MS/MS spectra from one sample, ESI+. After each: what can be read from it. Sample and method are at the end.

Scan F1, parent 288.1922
strong (>30%): 72.0814 [C4H10N+] 86.0970 [C5H12N+] 129.1022 [C6H13N2O+]
medium (5-30%): 54.0782 70.0659 [C4H8N+] 84.0814 [C5H10N+] 107.9088 132.1015 [C6H14NO2+] 146.8958 157.0968 [C7H13N2O2+] 170.0766 217.0739
-> C13H26N3O4+; most likely C13H25N3O4 as [M+H]+. No structure assigned. Class: Carboxylic acids and derivatives. Estimated probability 0.97. RT 2.1 min.
Candidates for C13H25N3O4 [M+H]+, with the chance of each: Gly-Val-Leu, CC(C)CC(NC(=O)C(NC(=O)CN)C(C)C)C(=O)O: 0.32 | Gly-Val-Ile, CCC(C)C(NC(=O)C(NC(=O)CN)C(C)C)C(=O)O: 0.07 | something else: 0.61

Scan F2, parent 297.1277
strong (>30%): 120.0809 [C8H10N+]
medium (5-30%): 139.0500 [C6H7N2O2+] 150.0583 [C5H12NO2S+] 297.1288 [precursor]
weak (<5%): 70.0662 [C4H8N+] 88.9499 95.0599 [C5H7N2+] 121.0848 207.8133
-> [M+H]+ of C14H20N2O3S: H-Phe-Met-OH, CSCCC(NC(=O)C(N)Cc1ccccc1)C(=O)O, or an isomer much like it. Estimated probability 0.92. RT 2.1 min.
Candidates for C14H20N2O3S [M+H]+, with the chance of each: H-Phe-Met-OH, CSCCC(NC(=O)C(N)Cc1ccccc1)C(=O)O: 0.92 | something else: 0.08

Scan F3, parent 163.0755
strong (>30%): 107.0494 [C7H7O+ (loss of C3H4O)] 139.9822 163.0752 [precursor]
medium (5-30%): 79.0549 [C6H7+ (loss of C4H4O2)] 80.9455 85.0289 [C4H5O2+ (loss of C6H6)] 91.0546 [C7H7+ (loss of C3H4O2)] 93.0705 [C7H9+ (loss of C3H2O2)] 113.9636 116.9663 117.0698 [C9H9+ (loss of CH2O2)] 118.0655 135.0806 [C9H11O+ (loss of CO)] 136.0758 140.0309 145.0648 [C10H9O+ (loss of H2O)]
-> Ion formula C10H11O2+; adduct and structure open. Estimated probability 0.93. RT 2.1 min.

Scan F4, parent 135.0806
strong (>30%): 135.0804 [precursor]
medium (5-30%): 55.0186 [C3H3O+ (loss of C6H8)] 55.9352 79.0547 [C6H7+ (loss of C3H4O)] 91.0547 [C7H7+ (loss of C2H4O)] 93.0701 [C7H9+ (loss of C2H2O)] 105.0701 [C8H9+ (loss of CH2O)] 107.0495 [C7H7O+ (loss of C2H4)] 107.0859 [C8H11+ (loss of CO)] 117.0701 [C9H9+ (loss of H2O)]
weak (<5%): 119.0486 [C8H7O+ (loss of CH4)]
-> Ion formula C9H11O+; adduct and structure open. Estimated probability 1.00. RT 2.2 min.

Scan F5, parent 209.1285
strong (>30%): 209.1284 [precursor]
medium (5-30%): 163.1230 [C10H15N2+ (loss of CH2O2)] 203.9382
weak (<5%): 94.0523 [C5H6N2+•]
-> Ion formula C11H17N2O2+; adduct and structure open. Estimated probability 1.00. RT 2.2 min.

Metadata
Sample origin: Rattus norvegicus
Instrument: Q Exactive
Study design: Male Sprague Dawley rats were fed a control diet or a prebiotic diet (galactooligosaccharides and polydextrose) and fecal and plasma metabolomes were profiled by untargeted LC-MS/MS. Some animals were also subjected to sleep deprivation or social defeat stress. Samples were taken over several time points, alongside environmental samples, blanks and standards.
Sample metadata: extract: methanol-water methanol-water (1:1); sleep: sleep deprivation; latitude and longitude as deposited: 42.06 N, 87.67 W; time: time point 3; treatment: prebiotic diet (GOS and polydextrose); strain: Sprague Dawley; method: C18 reverse phase, positive mode, Q Exactive; material: feces
Data set: ONR Primary - Stool and Plasma
Tags: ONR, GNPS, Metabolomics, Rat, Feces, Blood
